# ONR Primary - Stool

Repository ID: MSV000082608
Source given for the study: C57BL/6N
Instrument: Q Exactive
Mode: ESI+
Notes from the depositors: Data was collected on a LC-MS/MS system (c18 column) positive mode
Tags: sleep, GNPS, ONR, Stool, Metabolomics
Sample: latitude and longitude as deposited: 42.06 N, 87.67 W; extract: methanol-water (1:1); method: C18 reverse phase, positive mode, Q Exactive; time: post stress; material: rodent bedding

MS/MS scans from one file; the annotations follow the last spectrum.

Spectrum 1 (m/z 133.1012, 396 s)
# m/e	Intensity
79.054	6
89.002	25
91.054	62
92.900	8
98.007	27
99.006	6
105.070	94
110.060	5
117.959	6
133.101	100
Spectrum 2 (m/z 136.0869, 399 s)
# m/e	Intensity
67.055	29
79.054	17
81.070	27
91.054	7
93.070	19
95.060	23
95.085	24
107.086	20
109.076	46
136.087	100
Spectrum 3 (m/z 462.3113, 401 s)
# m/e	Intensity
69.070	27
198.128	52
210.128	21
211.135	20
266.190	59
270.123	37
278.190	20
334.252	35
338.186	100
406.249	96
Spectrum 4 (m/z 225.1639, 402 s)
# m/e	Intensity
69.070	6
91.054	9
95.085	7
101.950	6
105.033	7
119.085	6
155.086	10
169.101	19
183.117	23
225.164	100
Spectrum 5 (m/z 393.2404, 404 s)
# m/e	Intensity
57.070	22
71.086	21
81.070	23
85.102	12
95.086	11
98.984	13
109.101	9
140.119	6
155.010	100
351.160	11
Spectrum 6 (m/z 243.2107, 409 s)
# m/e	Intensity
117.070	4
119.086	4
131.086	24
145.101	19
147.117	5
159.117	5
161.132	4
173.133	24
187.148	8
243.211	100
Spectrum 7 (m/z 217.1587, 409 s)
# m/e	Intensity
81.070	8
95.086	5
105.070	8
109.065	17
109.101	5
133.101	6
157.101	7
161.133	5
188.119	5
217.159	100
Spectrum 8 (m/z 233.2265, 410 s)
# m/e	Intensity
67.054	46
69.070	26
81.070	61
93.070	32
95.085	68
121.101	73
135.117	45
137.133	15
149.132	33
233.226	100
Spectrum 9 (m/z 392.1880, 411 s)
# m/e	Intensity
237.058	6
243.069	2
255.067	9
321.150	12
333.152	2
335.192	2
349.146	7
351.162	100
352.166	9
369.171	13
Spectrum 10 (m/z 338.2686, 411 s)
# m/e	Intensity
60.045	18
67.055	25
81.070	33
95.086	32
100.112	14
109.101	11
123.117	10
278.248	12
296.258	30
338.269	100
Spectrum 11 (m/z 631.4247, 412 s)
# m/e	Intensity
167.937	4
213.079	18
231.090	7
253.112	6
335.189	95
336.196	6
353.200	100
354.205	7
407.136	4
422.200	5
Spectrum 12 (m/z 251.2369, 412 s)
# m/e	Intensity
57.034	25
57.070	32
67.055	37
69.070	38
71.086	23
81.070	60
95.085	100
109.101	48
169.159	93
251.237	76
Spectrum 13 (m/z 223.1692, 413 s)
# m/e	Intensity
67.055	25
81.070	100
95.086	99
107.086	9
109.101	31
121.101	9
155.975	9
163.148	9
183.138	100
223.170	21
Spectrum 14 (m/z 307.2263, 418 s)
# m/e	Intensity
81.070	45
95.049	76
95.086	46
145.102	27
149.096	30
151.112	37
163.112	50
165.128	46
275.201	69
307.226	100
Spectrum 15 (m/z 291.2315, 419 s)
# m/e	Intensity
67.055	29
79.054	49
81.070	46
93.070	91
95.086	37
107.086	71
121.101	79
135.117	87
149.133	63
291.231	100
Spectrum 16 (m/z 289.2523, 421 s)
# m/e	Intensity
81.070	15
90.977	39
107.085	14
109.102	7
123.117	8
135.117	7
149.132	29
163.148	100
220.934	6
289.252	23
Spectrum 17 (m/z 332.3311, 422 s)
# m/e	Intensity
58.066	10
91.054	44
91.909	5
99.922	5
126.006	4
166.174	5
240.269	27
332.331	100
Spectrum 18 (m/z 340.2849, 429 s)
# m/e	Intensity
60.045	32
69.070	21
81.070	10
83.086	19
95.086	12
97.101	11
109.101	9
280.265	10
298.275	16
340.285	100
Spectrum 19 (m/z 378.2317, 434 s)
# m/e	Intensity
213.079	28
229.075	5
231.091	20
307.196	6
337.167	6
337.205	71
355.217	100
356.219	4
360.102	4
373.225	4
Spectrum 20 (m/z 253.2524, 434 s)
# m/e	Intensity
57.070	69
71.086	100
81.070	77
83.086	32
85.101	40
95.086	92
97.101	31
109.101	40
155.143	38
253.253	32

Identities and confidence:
1 (133.1012): The ion is C10H13+. (p = 1.00).
Peak assignments: 133.101 = C10H13+ (precursor); 105.070 = C8H9+ (C2H4 lost); 91.054 = C7H7+ (C3H6 lost); 79.054 = C6H7+ (C4H6 lost)
2 (136.0869): The ion is C7H10N3+. (p = 1.00).
Peak assignments: 136.087 = C7H10N3+ (precursor); 109.076 = C6H9N2+ (HCN lost); 95.060 = C5H7N2+ (C2H3N lost); 81.070 = C6H9+ (CHN3 lost); 79.054 = C6H7+ (CH3N3 lost); 67.055 = C5H7+ (C2H3N3 lost)
3 (462.3113): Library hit: echinulin; C29H39N3O2; [M+H]+; CC(C)=CCc1cc(CC=C(C)C)cc2c(CC3NC(=O)C(C)NC3=O)c(C(C)(C)C=C)[nH]c12. Stereochemistry is not determined.
Peak assignments: 406.249 = C25H32N3O2+ (C4H8 lost); 338.186 = C20H24N3O2+ (C9H16 lost); 334.252 = C24H32N+ (C5H8N2O2 lost); 278.190 = C20H24N+ (C9H16N2O2 lost); 270.123 = C15H16N3O2+ (C14H24 lost); 266.190 = C19H24N+ (C10H16N2O2 lost); 211.135 = C15H17N+•; 210.128 = C15H16N+; 198.128 = C14H16N+
4 (225.1639): The ion is C17H21+.
Peak assignments: 225.164 = C17H21+ (precursor); 183.117 = C14H15+ (C3H6 lost); 169.101 = C13H13+ (C4H8 lost); 155.086 = C12H11+ (C5H10 lost); 119.085 = C9H11+ (C8H10 lost); 95.085 = C7H11+ (C10H10 lost); 91.054 = C7H7+ (C10H14 lost); 69.070 = C5H9+ (C12H12 lost)
5 (393.2404): The ion is C19H38O6P+. Class: Glycerophospholipids.
Ranked candidates for C19H37O6P [M+H]+: 30% CPA(16:0/0:0), CCCCCCCCCCCCCCCC(=O)OCC1COP(=O)(O)O1; 70% something else
Peak assignments: 155.010 = C3H8O5P+; 109.101 = C8H13+; 98.984 = H4O4P+; 95.086 = C7H11+; 85.102 = C6H13+; 81.070 = C6H9+; 71.086 = C5H11+; 57.070 = C4H9+
6 (243.2107): The ion is C18H27+. (p = 1.00).
Ranked candidates for C18H28O [M+H-H2O]+: 4% CCC=CCC=CCC=CC=CC(O)CC=CCC (in silico); 3% CCC=CCC=CC=CC(O)CC=CCC=CCC (in silico); 3% CCC=CCC=CCC=CCC=CC=CC(O)CC (in silico); 90% something else
Peak assignments: 243.211 = C18H27+ (precursor); 187.148 = C14H19+ (C4H8 lost); 173.133 = C13H17+ (C5H10 lost); 161.132 = C12H17+ (C6H10 lost); 159.117 = C12H15+ (C6H12 lost); 147.117 = C11H15+ (C7H12 lost); 145.101 = C11H13+ (C7H14 lost); 131.086 = C10H11+ (C8H16 lost); 119.086 = C9H11+ (C9H16 lost); 117.070 = C9H9+ (C9H18 lost)
7 (217.1587): The ion is C15H21O+.
Peak assignments: 217.159 = C15H21O+ (precursor); 188.119 = C13H16O+•; 161.133 = C12H17+ (C3H4O lost); 157.101 = C12H13+ (C3H8O lost); 133.101 = C10H13+ (C5H8O lost); 109.101 = C8H13+ (C7H8O lost); 109.065 = C7H9O+ (C8H12 lost); 105.070 = C8H9+ (C7H12O lost); 95.086 = C7H11+ (C8H10O lost); 81.070 = C6H9+ (C9H12O lost)
8 (233.2265): The ion is C17H29+.
Peak assignments: 233.226 = C17H29+ (precursor); 149.132 = C11H17+ (C6H12 lost); 137.133 = C10H17+ (C7H12 lost); 135.117 = C10H15+ (C7H14 lost); 121.101 = C9H13+ (C8H16 lost); 95.085 = C7H11+ (C10H18 lost); 93.070 = C7H9+ (C10H20 lost); 81.070 = C6H9+ (C11H20 lost); 69.070 = C5H9+ (C12H20 lost); 67.054 = C5H7+ (C12H22 lost)
9 (392.1880): Unassigned.
10 (338.2686): The ion is C20H36NO3+.
Peak assignments: 338.269 = C20H36NO3+ (precursor); 296.258 = C18H34NO2+ (C2H2O lost); 278.248 = C18H32NO+ (C2H4O2 lost); 123.117 = C9H15+; 109.101 = C8H13+; 100.112 = C6H14N+; 95.086 = C7H11+; 81.070 = C6H9+; 67.055 = C5H7+; 60.045 = C2H6NO+
11 (631.4247): No annotation.
12 (251.2369): The ion is C17H31O+. (p = 1.00).
Peak assignments: 251.237 = C17H31O+ (precursor); 169.159 = C11H21O+ (C6H10 lost); 109.101 = C8H13+ (C9H18O lost); 95.085 = C7H11+ (C10H20O lost); 81.070 = C6H9+ (C11H22O lost); 71.086 = C5H11+ (C12H20O lost); 69.070 = C5H9+ (C12H22O lost); 67.055 = C5H7+ (C12H24O lost); 57.070 = C4H9+ (C13H22O lost); 57.034 = C3H5O+ (C14H26 lost)
13 (223.1692): The ion is C14H23O2+.
Ranked candidates for C14H22O2 [M+H]+: 22% 14-methyl-1-oxacyclotetradeca-3,5-dien-2-one, CC1CCCCCCCC=CC=CC(=O)O1; 78% something else
Peak assignments: 223.170 = C14H23O2+ (precursor); 183.138 = C11H19O2+ (C3H4 lost); 163.148 = C12H19+ (C2H4O2 lost); 121.101 = C9H13+ (C5H10O2 lost); 109.101 = C8H13+ (C6H10O2 lost); 107.086 = C8H11+ (C6H12O2 lost); 95.086 = C7H11+ (C7H12O2 lost); 81.070 = C6H9+ (C8H14O2 lost); 67.055 = C5H7+ (C9H16O2 lost)
14 (307.2263): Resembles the [M+H-H2O]+ spectrum of FA 18:3;O2 (m/z 293.2111); the precursor differs by +CH2. (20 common, 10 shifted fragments) Ion formula C19H31O3+. Most simply one more CH2 (methylated form or homolog), position undetermined. The formula is firmer than the structure.
Peak assignments: 307.226 = C19H31O3+ (precursor); 275.201 = C18H27O2+ (CH4O lost); 165.128 = C11H17O+ (C8H14O2 lost); 163.112 = C11H15O+ (C8H16O2 lost); 151.112 = C10H15O+ (C9H16O2 lost); 149.096 = C10H13O+ (C9H18O2 lost); 145.102 = C11H13+ (C8H18O3 lost); 95.086 = C7H11+; 95.049 = C6H7O+; 81.070 = C6H9+
15 (291.2315): The ion is C19H31O2+. (p = 1.00).
Peak assignments: 291.231 = C19H31O2+ (precursor); 149.133 = C11H17+ (C8H14O2 lost); 135.117 = C10H15+ (C9H16O2 lost); 121.101 = C9H13+ (C10H18O2 lost); 107.086 = C8H11+ (C11H20O2 lost); 95.086 = C7H11+ (C12H20O2 lost); 93.070 = C7H9+ (C12H22O2 lost); 81.070 = C6H9+; 79.054 = C6H7+; 67.055 = C5H7+
16 (289.2523): The ion is C20H33O+.
Ranked candidates for C20H32O [M+H]+: 4% Desoxymethyltestosterone, CC12CC=CCC1CCC1C2CCC2(C)C1CCC2(C)O; 4% CC12CC3CC(C)(C1)CC(CC1(O)C4CCCCC41)(C3)C2; 4% 1-cyclohexyl-2-(3,5-dimethyl-1-adamantyl)ethanone, CC12CC3CC(C)(C1)CC(CC(=O)C1CCCCC1)(C3)C2; 3% 1-cyclopentyl-3-(3,5-dimethyl-1-adamantyl)propan-2-one, CC12CC3CC(C)(C1)CC(CC(=O)CC1CCCC1)(C3)C2; 85% something else
Peak assignments: 289.252 = C20H33O+ (precursor); 163.148 = C12H19+ (C8H14O lost); 149.132 = C11H17+ (C9H16O lost); 135.117 = C10H15+ (C10H18O lost); 123.117 = C9H15+ (C11H18O lost); 109.102 = C8H13+ (C12H20O lost); 107.085 = C8H11+ (C12H22O lost); 81.070 = C6H9+
17 (332.3311): Benzyl-dimethyl-tetradecylammonium, CCCCCCCCCCCCCC[N+](C)(C)Cc1ccccc1 or a close isomer (C23H42N, [M]+). (p = 0.94).
Ranked candidates for C23H42N [M]+: 94% Benzyl-dimethyl-tetradecylammonium, CCCCCCCCCCCCCC[N+](C)(C)Cc1ccccc1; 6% something else
Peak assignments: 332.331 = C23H42N+ (precursor); 240.269 = C16H34N+ (C7H8 lost); 91.054 = C7H7+; 58.066 = C3H8N+
18 (340.2849): The ion is C20H38NO3+. (p = 1.00).
Peak assignments: 340.285 = C20H38NO3+ (precursor); 298.275 = C18H36NO2+ (C2H2O lost); 109.101 = C8H13+; 97.101 = C7H13+; 95.086 = C7H11+; 83.086 = C6H11+; 81.070 = C6H9+; 69.070 = C5H9+; 60.045 = C2H6NO+
19 (378.2317): Unassigned.
20 (253.2524): The ion is C17H33O+.
Peak assignments: 253.253 = C17H33O+ (precursor); 155.143 = C10H19O+ (C7H14 lost); 109.101 = C8H13+ (C9H20O lost); 97.101 = C7H13+ (C10H20O lost); 95.086 = C7H11+ (C10H22O lost); 85.101 = C6H13+ (C11H20O lost); 83.086 = C6H11+ (C11H22O lost); 81.070 = C6H9+ (C11H24O lost); 71.086 = C5H11+ (C12H22O lost); 57.070 = C4H9+ (C13H24O lost)
